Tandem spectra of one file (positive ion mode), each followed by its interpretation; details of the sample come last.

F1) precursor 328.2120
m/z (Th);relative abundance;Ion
311.1859;560;C17H27O5+
310.2381;86;
293.1751;588;C17H25O4+
275.1644;999;C17H23O3+
265.1795;116;C16H25O3+
257.1536;218;C17H21O2+
247.1694;401;C16H23O2+
233.1175;80;C14H17O3+
229.1588;572;C16H21O+
219.1017;98;
215.1437;87;C15H19O+
201.1639;247;C15H21+
191.1065;153;
176.1283;262;C8H18NO3+
161.1325;83;C12H17+
158.1178;669;C8H16NO2+
155.1071;189;C9H15O2+
149.0962;387;C10H13O+
140.1071;162;
121.1012;84;C9H13+
107.0854;147;C8H11+
95.0857;107;C7H11+
ID: Composition C17H30NO5+; not identified further. Estimated probability 1.00. RT 9.1 min.

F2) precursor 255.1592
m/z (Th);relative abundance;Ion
255.1601;43;C14H23O4+ (precursor)
237.1485;24;
214.2169;79;
199.0965;999;C10H15O4+
195.1380;124;C12H19O2+
195.1015;24;
181.0860;411;C10H13O3+
155.0704;324;C8H11O3+
153.0913;30;
139.0754;61;C8H11O2+
135.0806;39;
127.0755;88;C7H11O2+
111.0806;46;C7H11O+
109.1012;35;
109.0649;125;C7H9O+
107.0855;42;C8H11+
95.0857;36;
93.0700;26;
85.0649;44;C5H9O+
83.0857;287;C6H11+
81.0701;86;C6H9+
79.0545;26;
ID: Composition C14H23O4+; not identified further. Estimated probability 0.99. RT 9.1 min.

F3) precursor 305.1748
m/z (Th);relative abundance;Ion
305.1736;999;C18H25O4+ (precursor)
287.1996;181;
287.1644;564;C18H23O3+
269.1542;149;C18H21O2+
259.1696;266;C17H23O2+
245.1538;207;C16H21O2+
241.1593;148;C17H21O+
227.1434;180;C16H19O+
203.1066;140;C13H15O2+
185.1326;134;C14H17+
173.1330;137;
171.1173;141;C13H15+
159.1169;216;C12H15+
157.1012;163;C12H13+
145.1014;184;C11H13+
133.1015;146;C10H13+
121.1012;202;C9H13+
119.0855;163;C9H11+
109.0650;178;C7H9O+
95.0858;162;C7H11+
91.0541;142;C7H7+
81.0700;139;C6H9+
ID: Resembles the [M+H]+ spectrum of parthenolide (C=C1C(=O)OC2C1CCC(C)=CCCC1(C)OC21, m/z 249.1485); the precursor differs by +C3H4O. So [M+H]+ of C18H24O4. The link is tentative. RT 9.1 min.

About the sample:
Source given for the study: environmental samples
Instrument: Q Exactive
Sample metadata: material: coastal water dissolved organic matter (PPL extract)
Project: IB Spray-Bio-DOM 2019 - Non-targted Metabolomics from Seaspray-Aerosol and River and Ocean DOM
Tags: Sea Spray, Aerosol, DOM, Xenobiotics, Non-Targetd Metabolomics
